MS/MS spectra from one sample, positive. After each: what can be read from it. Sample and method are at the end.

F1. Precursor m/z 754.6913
183.175	5
211.206	8
225.221	6
239.241	7
467.410	97	C29H55O4+
481.424	410	C30H57O4+
495.441	408	C31H59O4+
509.455	357	C32H61O4+
523.472	73	C33H63O4+
537.487	441	C34H65O4+
551.503	20	C35H67O4+
565.516	21	C36H69O4+
754.691	999	precursor
Interpretation: Level 3: TG 43:0 | C46H88O6 | [M+NH4]+. Only the total of carbons and double bonds is known. tR 9.9 min.

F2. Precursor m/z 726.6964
341.305	89	C21H41O3+
425.398	108	C27H53O3+
691.658	999	C45H87O4+ (loss of H2O + NH3)
709.669	23
726.693	126	precursor
Interpretation: Best ion formula, uncertain: C45H92NO5+. tR 10.0 min.

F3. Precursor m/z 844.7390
245.226	34
261.221	44	C18H29O+
263.237	95	C18H31O+
285.242	34
311.258	37
337.274	40	C21H37O3+
545.454	442	C35H61O4+
547.469	999	C35H63O4+
549.487	294	C35H65O4+
571.471	147	C37H63O4+
573.484	814	C37H65O4+
575.500	103	C37H67O4+
599.500	753	C39H67O4+
601.516	329	C39H69O4+
809.699	112	C53H93O5+ (loss of H2O + NH3)
827.708	657	C53H95O6+ (loss of NH3)
842.028	68
844.733	693	precursor
Interpretation: Lipid: TG 50:4 (C53H94O6, [M+NH4]+). tR 10.0 min.

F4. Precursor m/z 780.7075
481.425	206	C30H57O4+
493.424	58	C31H57O4+
495.440	179	C31H59O4+
507.440	273	C32H59O4+
509.455	150	C32H61O4+
521.456	267	C33H61O4+
523.470	39	C33H63O4+
535.471	208	C34H63O4+
537.486	58	C34H65O4+
549.486	41	C35H65O4+
563.501	324	C36H67O4+
577.518	37	C37H69O4+
591.531	17
597.480	8
721.475	9
745.627	9
763.679	13	C48H91O6+ (loss of NH3)
780.707	999	precursor
Interpretation: triacylglycerol; TG 45:1; C48H90O6; [M+NH4]+. tR 10.0 min.

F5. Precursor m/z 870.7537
237.222	35
245.227	29
261.222	59	C18H29O+
263.237	85	C18H31O+
311.258	47	C19H35O3+
337.274	56	C21H37O3+
525.467	25
547.470	30
571.470	423	C37H63O4+
573.484	999	C37H65O4+
575.500	431	C37H67O4+
597.486	84	C39H65O4+
599.500	935	C39H67O4+
601.514	108
835.714	124	C55H95O5+ (loss of H2O + NH3)
853.723	800	C55H97O6+ (loss of NH3)
867.958	59
870.748	844	precursor
Interpretation: Lipid: TG 52:5 (C55H96O6, [M+NH4]+). tR 10.0 min.

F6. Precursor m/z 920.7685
269.226	18	C20H29+
287.237	27	C20H31O+
313.254	24	C22H33O+
337.273	45	C21H37O3+
339.288	25	C21H39O3+
573.485	122	C37H65O4+
597.485	30	C39H65O4+
599.502	377	C39H67O4+
601.517	223	C39H69O4+
621.485	98	C41H65O4+
623.501	244	C41H67O4+
625.517	131	C41H69O4+
647.501	76	C43H67O4+
649.515	56	C43H69O4+
885.727	22	C59H97O5+ (loss of H2O + NH3)
903.741	252	C59H99O6+ (loss of NH3)
917.806	18
920.764	999	precursor
Interpretation: Level 3: TG 56:8 | C59H98O6 | [M+NH4]+. tR 10.0 min.

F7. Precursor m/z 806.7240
507.440	226	C32H59O4+
509.455	254	C32H61O4+
519.440	61	C33H59O4+
521.455	222	C33H61O4+
523.470	14	C33H63O4+
533.454	143	C34H61O4+
535.470	217	C34H63O4+
537.489	15	C34H65O4+
547.470	251	C35H63O4+
549.487	101	C35H65O4+
561.486	249	C36H65O4+
563.499	118
575.501	57	C37H67O4+
577.516	13	C37H69O4+
589.515	163
591.527	11
789.694	22	C50H93O6+ (loss of NH3)
806.720	999	precursor
Interpretation: Lipid: TG 47:2 (C50H92O6, [M+NH4]+). tR 10.1 min.

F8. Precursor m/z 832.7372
263.237	24
533.457	200	C34H61O4+
535.471	684	C34H63O4+
537.485	46	C34H65O4+
545.456	28	C35H61O4+
547.472	367	C35H63O4+
549.487	32	C35H65O4+
559.471	121	C36H63O4+
561.487	500	C36H65O4+
563.500	19
573.487	387	C37H65O4+
575.503	115	C37H67O4+
587.503	301	C38H67O4+
589.516	69	C38H69O4+
601.517	99	C39H69O4+
797.705	20
815.710	124	C52H95O6+ (loss of NH3)
832.735	999	precursor
Interpretation: Level 3: TG 49:3 | C52H94O6 | [M+NH4]+. tR 10.1 min.

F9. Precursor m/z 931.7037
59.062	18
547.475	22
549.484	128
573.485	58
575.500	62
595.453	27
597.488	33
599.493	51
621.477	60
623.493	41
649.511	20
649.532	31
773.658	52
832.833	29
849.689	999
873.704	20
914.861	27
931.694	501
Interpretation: No confident match or formula. tR 10.1 min.

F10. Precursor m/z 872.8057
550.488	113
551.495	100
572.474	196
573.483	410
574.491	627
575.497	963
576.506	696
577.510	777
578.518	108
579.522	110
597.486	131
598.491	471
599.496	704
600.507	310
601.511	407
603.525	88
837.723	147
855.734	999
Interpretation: Not annotated. tR 10.1 min.

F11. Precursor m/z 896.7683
243.211	36
261.222	99	C18H29O+
263.238	60	C18H31O+
337.274	70	C21H37O3+
339.290	65	C21H39O3+
547.472	41	C35H63O4+
573.487	106	C37H65O4+
575.503	98	C37H67O4+
597.486	757	C39H65O4+
599.501	937	C39H67O4+
601.516	794	C39H69O4+
603.533	54	C39H71O4+
623.502	75	C41H67O4+
625.518	134	C41H69O4+
861.732	146	C57H97O5+ (loss of H2O + NH3)
879.741	902	C57H99O6+ (loss of NH3)
893.887	55
896.766	999	precursor
Interpretation: triacylglycerol; TG 54:6; C57H98O6; [M+NH4]+. tR 10.1 min.

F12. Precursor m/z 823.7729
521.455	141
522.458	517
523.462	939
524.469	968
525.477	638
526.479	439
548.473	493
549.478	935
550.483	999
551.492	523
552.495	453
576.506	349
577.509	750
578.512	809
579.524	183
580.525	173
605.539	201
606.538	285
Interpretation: Not annotated. tR 10.2 min.

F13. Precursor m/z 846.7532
237.221	46	C16H29O+
245.226	36
263.237	122	C18H31O+
265.252	41	C18H33O+
311.258	36
313.273	40	C19H37O3+
339.288	35
547.467	759
549.483	999
573.483	802
575.498	771
577.514	68
601.514	785
603.530	149
811.714	92	C53H95O5+ (loss of H2O + NH3)
829.724	451	C53H97O6+ (loss of NH3)
844.036	84
846.748	529	precursor
Interpretation: [M+NH4]+ of TG 50:3, C53H96O6 (rule-based lipid annotation). tR 10.2 min.

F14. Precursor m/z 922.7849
203.179	38	C15H23+
269.227	41	C20H29+
287.237	61	C20H31O+
313.256	81
337.274	61	C21H37O3+
339.290	76	C21H39O3+
575.503	363	C37H67O4+
599.503	69	C39H67O4+
601.518	654	C39H69O4+
603.534	169	C39H71O4+
623.503	341	C41H67O4+
625.518	467	C41H69O4+
627.534	37	C41H71O4+
649.518	342	C43H69O4+
651.534	65	C43H71O4+
887.747	42	C59H99O5+ (loss of H2O + NH3)
905.757	471	C59H101O6+ (loss of NH3)
922.781	999	precursor
Interpretation: [M+NH4]+ of TG 56:7, C59H100O6 (rule-based lipid annotation). tR 10.2 min.

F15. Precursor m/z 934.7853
264.265	21
311.238	13	C22H31O+
587.498	23
589.517	187	C38H69O4+
601.519	29	C39H69O4+
612.608	29	C42H78NO+
613.518	37	C40H69O4+
623.503	17	C41H67O4+
625.521	44	C41H69O4+
635.505	19	C42H67O4+
637.519	31	C42H69O4+
647.504	29	C43H67O4+
649.518	41	C43H69O4+
851.712	13	C55H95O6+ (loss of C5H9N)
852.708	216	C54H94NO6+ (loss of C6H10)
916.846	141
917.761	65	C60H101O6+ (loss of NH3)
934.783	999	precursor
Interpretation: Composition C60H104NO6+; not identified further. tR 10.2 min.

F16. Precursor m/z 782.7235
184.073	175
211.205	7
239.237	9
481.422	34
495.438	199	C31H59O4+
509.454	541	C32H61O4+
523.471	311	C33H63O4+
537.486	437	C34H65O4+
551.500	48
565.514	186
579.539	10
599.498	18
723.494	11
765.534	11
782.723	999	precursor
Interpretation: Level 3: TG 45:0 | C48H92O6 | [M+NH4]+. tR 10.3 min.

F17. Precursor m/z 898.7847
245.226	29
261.222	61	C18H29O+
263.237	86	C18H31O+
265.253	51	C18H33O+
337.274	53	C21H37O3+
339.289	77	C21H39O3+
525.465	30
573.487	35
575.502	130	C37H67O4+
599.500	931	C39H67O4+
601.515	999	C39H69O4+
603.531	469	C39H71O4+
625.516	93	C41H69O4+
627.533	88	C41H71O4+
863.747	154	C57H99O5+ (loss of H2O + NH3)
881.755	886	C57H101O6+ (loss of NH3)
895.903	68
898.781	779	precursor
Interpretation: triacylglycerol; TG 54:5; C57H100O6; [M+NH4]+. Sum composition; the individual chains are not resolved. tR 10.3 min.

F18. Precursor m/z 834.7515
263.237	18
313.274	18
521.457	20
535.471	662	C34H63O4+
537.487	569	C34H65O4+
547.472	140	C35H63O4+
549.487	462	C35H65O4+
551.502	18
561.487	740	C36H65O4+
563.503	544	C36H67O4+
575.503	661	C37H67O4+
577.519	161	C37H69O4+
589.518	314	C38H69O4+
591.533	38	C38H71O4+
603.533	36	C39H71O4+
817.728	57	C52H97O6+ (loss of NH3)
832.077	26
834.752	999	precursor
Interpretation: Level 3: TG 49:2 | C52H96O6 | [M+NH4]+. Only the total of carbons and double bonds is known. tR 10.3 min.

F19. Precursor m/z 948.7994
311.237	17	C22H31O+
313.254	24	C22H33O+
339.288	27	C21H39O3+
575.498	22
599.503	20	C39H67O4+
601.518	223	C39H69O4+
603.533	293	C39H71O4+
625.518	71	C41H69O4+
627.534	91	C41H71O4+
629.548	11
649.518	188	C43H69O4+
651.534	70	C43H71O4+
675.533	49	C45H71O4+
866.721	11
913.762	12
931.773	147	C61H103O6+ (loss of NH3)
945.746	12
948.798	999	precursor
Interpretation: [M+NH4]+ of TG 58:8, C61H102O6 (rule-based lipid annotation). Sum composition; the individual chains are not resolved. tR 10.3 min.

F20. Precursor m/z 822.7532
211.206	38
239.237	46	C16H31O+
265.253	47	C18H33O+
285.242	16
313.274	25
521.456	119	C33H61O4+
521.797	19
523.469	812	C33H63O4+
547.727	30
549.484	999	C35H65O4+
551.022	28
551.502	434	C35H67O4+
575.670	20
577.516	875	C37H69O4+
605.549	84	C39H73O4+
805.727	82	C51H97O6+ (loss of NH3)
820.117	52
822.751	400	precursor
Interpretation: triacylglycerol; TG 48:1; C51H96O6; [M+NH4]+. tR 10.4 min.

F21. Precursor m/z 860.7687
263.236	33	C18H31O+
339.289	36	C21H39O3+
549.485	21
561.486	678	C36H65O4+
563.501	813	C36H67O4+
565.515	45
573.486	115	C37H65O4+
575.501	541	C37H67O4+
577.516	70	C37H69O4+
587.502	550	C38H67O4+
589.517	253	C38H69O4+
601.517	525	C39H69O4+
603.532	171	C39H71O4+
615.533	18
825.730	28
843.741	168	C54H99O6+ (loss of NH3)
858.001	21
860.765	999	precursor
Interpretation: Lipid: TG 51:3 (C54H98O6, [M+NH4]+). Sum composition; the individual chains are not resolved. tR 10.4 min.

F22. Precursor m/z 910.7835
313.261	12
563.503	103	C36H67O4+
565.518	39	C36H69O4+
589.517	125	C38H69O4+
591.534	37	C38H71O4+
601.516	13	C39H69O4+
611.501	40	C40H67O4+
613.516	23	C40H69O4+
623.501	44	C41H67O4+
625.517	32	C41H69O4+
630.614	27	C46H78+•
637.515	34
651.533	25	C43H71O4+
828.715	86	C53H96O6+•
892.846	68
893.754	74	C58H101O6+ (loss of NH3)
903.743	18
910.784	999	precursor
Interpretation: Level 3: TG 55:6 | C58H100O6 | [M+NH4]+. tR 10.4 min.

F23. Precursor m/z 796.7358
239.237	16
495.440	150	C31H59O4+
523.472	999	C33H63O4+
551.503	462	C35H67O4+
579.533	139	C37H71O4+
796.740	754	precursor
Interpretation: Lipid: TG 46:0 (C49H94O6, [M+NH4]+). tR 10.4 min.

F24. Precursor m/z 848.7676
237.223	32
239.238	47	C16H31O+
263.239	33
265.254	63	C18H33O+
313.275	52	C19H37O3+
339.291	30
547.473	53	C35H63O4+
549.485	833	C35H65O4+
551.024	56
551.501	540	C35H67O4+
573.663	32
575.501	999	C37H67O4+
577.076	54
577.516	761	C37H69O4+
603.532	564	C39H71O4+
831.743	188	C53H99O6+ (loss of NH3)
846.046	71
848.766	442	precursor
Interpretation: Level 3: TG 50:2 | C53H98O6 | [M+NH4]+. tR 10.4 min.

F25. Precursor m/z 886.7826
339.292	12
563.504	34	C36H67O4+
573.486	15	C37H65O4+
575.502	31	C37H67O4+
577.522	17	C37H69O4+
587.504	272	C38H67O4+
589.519	381	C38H69O4+
591.533	87	C38H71O4+
599.504	168	C39H67O4+
601.519	220	C39H69O4+
603.531	23	C39H71O4+
613.518	46	C40H69O4+
615.536	19	C40H71O4+
627.534	17	C41H71O4+
851.747	20	C56H99O5+ (loss of H2O + NH3)
868.848	48
869.757	134	C56H101O6+ (loss of NH3)
886.784	999	precursor
Interpretation: Lipid: TG 53:4 (C56H100O6, [M+NH4]+). Sum composition; the individual chains are not resolved. tR 10.4 min.

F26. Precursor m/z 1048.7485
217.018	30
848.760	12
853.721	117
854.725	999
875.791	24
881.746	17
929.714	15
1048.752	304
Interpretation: Unassigned. tR 10.4 min.

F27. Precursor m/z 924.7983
203.180	48	C15H23+
269.227	52	C20H29+
287.238	79	C20H31O+
313.256	63
339.291	66	C21H39O3+
341.306	33	C21H41O3+
575.503	44	C37H67O4+
577.519	327	C37H69O4+
601.518	69	C39H69O4+
603.534	653	C39H71O4+
605.549	31	C39H73O4+
623.503	145	C41H67O4+
625.519	441	C41H69O4+
627.535	171	C41H71O4+
651.535	273	C43H71O4+
889.762	28	C59H101O5+ (loss of H2O + NH3)
907.774	343	C59H103O6+ (loss of NH3)
924.797	999	precursor
Interpretation: Lipid: TG 56:6 (C59H102O6, [M+NH4]+). tR 10.5 min.

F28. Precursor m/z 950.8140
295.242	9
313.254	26	C22H33O+
339.288	23	C21H39O3+
575.500	10
577.517	45	C37H69O4+
601.516	20	C39H69O4+
603.534	269	C39H71O4+
625.519	21	C41H69O4+
627.532	28	C41H71O4+
629.550	63	C41H73O4+
649.517	40	C43H69O4+
651.534	171	C43H71O4+
653.549	45	C43H73O4+
677.549	44	C45H73O4+
868.741	12	C55H98NO6+ (loss of C6H10)
915.780	9
933.788	125	C61H105O6+ (loss of NH3)
950.815	999	precursor
Interpretation: [M+NH4]+ of TG 58:7, C61H104O6 (rule-based lipid annotation). tR 10.5 min.

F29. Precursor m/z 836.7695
239.235	14
265.251	11
313.272	10
523.470	19
535.472	29
537.486	699	C34H65O4+
549.486	195	C35H65O4+
551.503	243	C35H67O4+
563.502	913	C36H67O4+
565.516	105	C36H69O4+
577.517	531	C37H69O4+
591.533	142	C38H71O4+
819.736	22
836.767	999	precursor
Interpretation: Lipid: TG 49:1 (C52H98O6, [M+NH4]+). tR 10.5 min.

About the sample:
Source: Homo sapiens
Study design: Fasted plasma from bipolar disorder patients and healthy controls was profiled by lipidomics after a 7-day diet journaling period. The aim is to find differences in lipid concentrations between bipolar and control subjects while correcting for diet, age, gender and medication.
Clinical group: healthy control
Method: positive mode QTOF
Material: fasted plasma
Title: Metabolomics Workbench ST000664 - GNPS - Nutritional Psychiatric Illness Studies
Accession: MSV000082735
